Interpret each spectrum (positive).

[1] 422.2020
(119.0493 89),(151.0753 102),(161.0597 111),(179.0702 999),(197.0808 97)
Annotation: Ion C18H32NO10+, likely [M+NH4]+ of C18H28O10; structure open. tR 1.9 min.
Assigned peaks: 119.0493 = C8H7O+ | 151.0753 = C9H11O2+ | 161.0597 = C10H9O2+ | 179.0702 = C10H11O3+ | 197.0808 = C10H13O4+

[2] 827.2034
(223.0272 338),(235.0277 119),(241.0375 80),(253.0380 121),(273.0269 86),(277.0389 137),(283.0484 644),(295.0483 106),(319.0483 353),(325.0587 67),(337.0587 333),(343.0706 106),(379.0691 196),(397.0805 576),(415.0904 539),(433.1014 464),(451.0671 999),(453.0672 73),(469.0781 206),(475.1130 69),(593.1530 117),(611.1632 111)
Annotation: Not annotated. tR 1.9 min.

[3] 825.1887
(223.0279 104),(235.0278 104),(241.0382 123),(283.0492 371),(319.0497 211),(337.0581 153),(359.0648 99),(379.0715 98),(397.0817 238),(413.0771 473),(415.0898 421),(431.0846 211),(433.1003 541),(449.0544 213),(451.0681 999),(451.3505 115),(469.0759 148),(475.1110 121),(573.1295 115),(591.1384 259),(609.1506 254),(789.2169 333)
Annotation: Unassigned. tR 2.0 min.

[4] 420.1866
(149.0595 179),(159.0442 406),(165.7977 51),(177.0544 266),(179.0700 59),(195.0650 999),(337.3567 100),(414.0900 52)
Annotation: Ion C18H30NO10+, likely [M+NH4]+ of C18H26O10; structure open. tR 2.0 min.
Assigned peaks: 149.0595 = C9H9O2+ | 159.0442 = C10H7O2+ | 177.0544 = C10H9O3+ | 179.0700 = C10H11O3+ | 195.0650 = C10H11O4+

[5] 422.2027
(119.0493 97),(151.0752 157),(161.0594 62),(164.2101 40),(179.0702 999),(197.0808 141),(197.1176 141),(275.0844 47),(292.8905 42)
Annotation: Ion C18H32NO10+, likely [M+NH4]+ of C18H28O10; structure open. tR 2.0 min.
Assigned peaks: 119.0493 = C8H7O+ | 151.0752 = C9H11O2+ | 161.0594 = C10H9O2+ | 179.0702 = C10H11O3+ | 197.0808 = C10H13O4+ | 197.1176 = C11H17O3+

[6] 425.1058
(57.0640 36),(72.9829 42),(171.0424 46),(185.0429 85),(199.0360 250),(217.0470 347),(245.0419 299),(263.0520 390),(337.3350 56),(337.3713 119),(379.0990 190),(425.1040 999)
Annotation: Ion C17H22NaO11+, likely [M+Na]+ of C17H22O11; structure open. Likely class: Prenol lipids. tR 2.0 min.
Chance of each structure for C17H22O11 [M+Na]+: O=COCC1=CCC2C(C(=O)O)=COC(OC3OC(CO)C(O)C(O)C3O)C12 (in silico), p=0.12 | something else, p=0.88
Assigned peaks: 171.0424 = C9H8NaO2+ | 185.0429 = C6H10NaO5+ | 199.0360 = C10H8NaO3+ | 217.0470 = C10H10NaO4+ | 245.0419 = C11H10NaO5+ loss of C6H12O6 | 263.0520 = C11H12NaO6+ loss of C6H10O5 | 379.0990 = C16H20NaO9+ loss of CH2O2 | 425.1040 = C17H22NaO11+ precursor

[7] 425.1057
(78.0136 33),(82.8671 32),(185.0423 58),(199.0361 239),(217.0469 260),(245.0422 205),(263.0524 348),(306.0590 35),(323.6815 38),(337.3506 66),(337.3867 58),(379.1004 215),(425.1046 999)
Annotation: Ion C17H22NaO11+, likely [M+Na]+ of C17H22O11; structure open. Likely class: Prenol lipids. tR 2.1 min.
Chance of each structure for C17H22O11 [M+Na]+: O=COCC1=CCC2C(C(=O)O)=COC(OC3OC(CO)C(O)C(O)C3O)C12 (in silico), p=0.12 | something else, p=0.88
Assigned peaks: 185.0423 = C6H10NaO5+ | 199.0361 = C10H8NaO3+ | 217.0469 = C10H10NaO4+ | 245.0422 = C11H10NaO5+ loss of C6H12O6 | 263.0524 = C11H12NaO6+ loss of C6H10O5 | 306.0590 = C11H14O10+• | 379.1004 = C16H20NaO9+ loss of CH2O2 | 425.1046 = C17H22NaO11+ precursor

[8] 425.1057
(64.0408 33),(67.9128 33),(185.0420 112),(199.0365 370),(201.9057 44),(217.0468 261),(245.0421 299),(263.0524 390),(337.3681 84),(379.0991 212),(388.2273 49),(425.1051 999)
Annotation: Ion C17H22NaO11+, likely [M+Na]+ of C17H22O11; structure open. Likely class: Prenol lipids. tR 2.1 min.
Chance of each structure for C17H22O11 [M+Na]+: O=COCC1=CCC2C(C(=O)O)=COC(OC3OC(CO)C(O)C(O)C3O)C12 (in silico), p=0.12 | something else, p=0.88
Assigned peaks: 185.0420 = C6H10NaO5+ | 199.0365 = C10H8NaO3+ | 217.0468 = C10H10NaO4+ | 245.0421 = C11H10NaO5+ loss of C6H12O6 | 263.0524 = C11H12NaO6+ loss of C6H10O5 | 379.0991 = C16H20NaO9+ loss of CH2O2 | 425.1051 = C17H22NaO11+ precursor

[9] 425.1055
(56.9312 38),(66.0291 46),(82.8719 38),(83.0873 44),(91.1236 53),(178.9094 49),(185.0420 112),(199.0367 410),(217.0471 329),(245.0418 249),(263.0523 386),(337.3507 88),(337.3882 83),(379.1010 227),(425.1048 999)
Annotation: Ion C17H22NaO11+, likely [M+Na]+ of C17H22O11; structure open. tR 2.1 min.
Chance of each structure for C17H22O11 [M+Na]+: O=COCC1=CCC2C(C(=O)O)=COC(OC3OC(CO)C(O)C(O)C3O)C12 (in silico), p=0.12 | something else, p=0.88
Assigned peaks: 185.0420 = C6H10NaO5+ | 199.0367 = C10H8NaO3+ | 217.0471 = C10H10NaO4+ | 245.0418 = C11H10NaO5+ loss of C6H12O6 | 263.0523 = C11H12NaO6+ loss of C6H10O5 | 379.1010 = C16H20NaO9+ loss of CH2O2 | 425.1048 = C17H22NaO11+ precursor

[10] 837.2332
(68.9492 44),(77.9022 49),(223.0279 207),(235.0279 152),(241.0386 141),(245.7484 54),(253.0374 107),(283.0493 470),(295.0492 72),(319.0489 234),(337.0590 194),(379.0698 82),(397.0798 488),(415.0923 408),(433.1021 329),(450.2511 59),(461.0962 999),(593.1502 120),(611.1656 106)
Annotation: Unassigned. tR 2.5 min.

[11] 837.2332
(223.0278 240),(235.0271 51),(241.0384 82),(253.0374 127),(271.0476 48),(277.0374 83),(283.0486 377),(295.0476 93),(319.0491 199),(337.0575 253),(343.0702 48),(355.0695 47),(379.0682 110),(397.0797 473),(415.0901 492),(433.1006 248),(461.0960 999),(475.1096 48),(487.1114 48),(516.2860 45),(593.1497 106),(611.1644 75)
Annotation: No annotation. tR 2.5 min.

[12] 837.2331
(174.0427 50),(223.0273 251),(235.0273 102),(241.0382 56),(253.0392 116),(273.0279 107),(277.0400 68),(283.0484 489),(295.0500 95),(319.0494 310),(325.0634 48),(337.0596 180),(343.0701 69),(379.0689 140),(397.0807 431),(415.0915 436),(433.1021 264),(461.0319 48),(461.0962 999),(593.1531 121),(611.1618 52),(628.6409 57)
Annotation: Not annotated. tR 2.6 min.

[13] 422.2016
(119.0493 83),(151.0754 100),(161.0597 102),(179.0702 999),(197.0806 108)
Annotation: Ion C18H32NO10+, likely [M+NH4]+ of C18H28O10; structure open. tR 2.6 min.
Assigned peaks: 119.0493 = C8H7O+ | 151.0754 = C9H11O2+ | 161.0597 = C10H9O2+ | 179.0702 = C10H11O3+ | 197.0806 = C10H13O4+

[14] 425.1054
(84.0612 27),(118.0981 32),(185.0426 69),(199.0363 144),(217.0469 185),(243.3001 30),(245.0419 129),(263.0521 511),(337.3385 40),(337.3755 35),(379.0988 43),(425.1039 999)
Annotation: Ion C17H22NaO11+, likely [M+Na]+ of C17H22O11; structure open. Likely class: Prenol lipids. tR 3.2 min.
Chance of each structure for C17H22O11 [M+Na]+: O=COCC1=CCC2C(C(=O)O)=COC(OC3OC(CO)C(O)C(O)C3O)C12 (in silico), p=0.12 | something else, p=0.88
Assigned peaks: 185.0426 = C6H10NaO5+ | 199.0363 = C10H8NaO3+ | 217.0469 = C10H10NaO4+ | 245.0419 = C11H10NaO5+ loss of C6H12O6 | 263.0521 = C11H12NaO6+ loss of C6H10O5 | 379.0988 = C16H20NaO9+ loss of CH2O2 | 425.1039 = C17H22NaO11+ precursor

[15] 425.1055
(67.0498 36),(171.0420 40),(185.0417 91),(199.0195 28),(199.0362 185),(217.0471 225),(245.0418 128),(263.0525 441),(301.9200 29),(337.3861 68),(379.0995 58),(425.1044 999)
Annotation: Ion C17H22NaO11+, likely [M+Na]+ of C17H22O11; structure open. Likely class: Prenol lipids. tR 3.2 min.
Chance of each structure for C17H22O11 [M+Na]+: O=COCC1=CCC2C(C(=O)O)=COC(OC3OC(CO)C(O)C(O)C3O)C12 (in silico), p=0.12 | something else, p=0.88
Assigned peaks: 171.0420 = C9H8NaO2+ | 185.0417 = C6H10NaO5+ | 199.0362 = C10H8NaO3+ | 217.0471 = C10H10NaO4+ | 245.0418 = C11H10NaO5+ loss of C6H12O6 | 263.0525 = C11H12NaO6+ loss of C6H10O5 | 379.0995 = C16H20NaO9+ loss of CH2O2 | 425.1044 = C17H22NaO11+ precursor

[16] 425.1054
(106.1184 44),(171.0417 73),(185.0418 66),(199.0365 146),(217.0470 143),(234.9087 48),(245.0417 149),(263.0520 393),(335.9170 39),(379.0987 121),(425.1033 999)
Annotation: Ion C17H22NaO11+, likely [M+Na]+ of C17H22O11; structure open. Likely class: Prenol lipids. tR 3.2 min.
Chance of each structure for C17H22O11 [M+Na]+: O=COCC1=CCC2C(C(=O)O)=COC(OC3OC(CO)C(O)C(O)C3O)C12 (in silico), p=0.12 | something else, p=0.88
Assigned peaks: 171.0417 = C9H8NaO2+ | 185.0418 = C6H10NaO5+ | 199.0365 = C10H8NaO3+ | 217.0470 = C10H10NaO4+ | 245.0417 = C11H10NaO5+ loss of C6H12O6 | 263.0520 = C11H12NaO6+ loss of C6H10O5 | 379.0987 = C16H20NaO9+ loss of CH2O2 | 425.1033 = C17H22NaO11+ precursor

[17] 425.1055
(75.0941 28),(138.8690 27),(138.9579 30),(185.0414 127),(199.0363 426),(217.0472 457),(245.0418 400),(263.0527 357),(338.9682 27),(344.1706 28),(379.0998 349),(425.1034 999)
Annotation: Ion C17H22NaO11+, likely [M+Na]+ of C17H22O11; structure open. Likely class: Prenol lipids. tR 3.3 min.
Chance of each structure for C17H22O11 [M+Na]+: O=COCC1=CCC2C(C(=O)O)=COC(OC3OC(CO)C(O)C(O)C3O)C12 (in silico), p=0.12 | something else, p=0.88
Assigned peaks: 185.0414 = C6H10NaO5+ | 199.0363 = C10H8NaO3+ | 217.0472 = C10H10NaO4+ | 245.0418 = C11H10NaO5+ loss of C6H12O6 | 263.0527 = C11H12NaO6+ loss of C6H10O5 | 379.0998 = C16H20NaO9+ loss of CH2O2 | 425.1034 = C17H22NaO11+ precursor

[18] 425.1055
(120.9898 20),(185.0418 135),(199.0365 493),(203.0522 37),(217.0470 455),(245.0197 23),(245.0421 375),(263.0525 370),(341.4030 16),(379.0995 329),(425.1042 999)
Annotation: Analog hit: Geniposide | COC(=O)C1=COC(OC2OC(CO)C(O)C(O)C2O)C2C(CO)=CCC12 | [M+Na]+ | delta +13.9793 | +O -H2. That gives C17H22O11 ([M+Na]+). The formula is firmer than the structure. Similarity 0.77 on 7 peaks. tR 3.3 min.
Assigned peaks: 185.0418 = C6H10NaO5+ | 199.0365 = C10H8NaO3+ | 203.0522 = C6H12NaO6+ | 217.0470 = C10H10NaO4+ | 245.0421 = C11H10NaO5+ loss of C6H12O6 | 263.0525 = C11H12NaO6+ loss of C6H10O5 | 379.0995 = C16H20NaO9+ loss of CH2O2 | 425.1042 = C17H22NaO11+ precursor

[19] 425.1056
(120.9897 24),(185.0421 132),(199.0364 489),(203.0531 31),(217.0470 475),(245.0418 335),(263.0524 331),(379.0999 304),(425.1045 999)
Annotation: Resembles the [M+Na]+ spectrum of Geniposide (COC(=O)C1=COC(OC2OC(CO)C(O)C(O)C2O)C2C(CO)=CCC12, m/z 411.1262); the precursor differs by +O -H2. So [M+Na]+ of C17H22O11. Treat the relationship as a lead only. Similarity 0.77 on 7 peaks. tR 3.3 min.
Assigned peaks: 185.0421 = C6H10NaO5+ | 199.0364 = C10H8NaO3+ | 203.0531 = C6H12NaO6+ | 217.0470 = C10H10NaO4+ | 245.0418 = C11H10NaO5+ loss of C6H12O6 | 263.0524 = C11H12NaO6+ loss of C6H10O5 | 379.0999 = C16H20NaO9+ loss of CH2O2 | 425.1045 = C17H22NaO11+ precursor

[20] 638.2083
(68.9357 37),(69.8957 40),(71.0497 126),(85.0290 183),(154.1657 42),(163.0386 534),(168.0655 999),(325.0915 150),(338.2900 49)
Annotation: Ion formula C29H36NO15+; adduct and structure open. tR 3.4 min.
Assigned peaks: 71.0497 = C4H7O+ | 85.0290 = C4H5O2+ | 163.0386 = C9H7O3+ | 168.0655 = C8H10NO3+ | 325.0915 = C15H17O8+

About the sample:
Organism or sample type: Rotheca myricoides
Mass spectrometer: Orbitrap Fusion
Study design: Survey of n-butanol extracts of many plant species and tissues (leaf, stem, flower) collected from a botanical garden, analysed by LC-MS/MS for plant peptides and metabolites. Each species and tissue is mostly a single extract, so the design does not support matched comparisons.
Material: leaf
Setting: botanical garden, adult live plants
Data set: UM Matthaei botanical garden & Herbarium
Keywords: Plant peptides
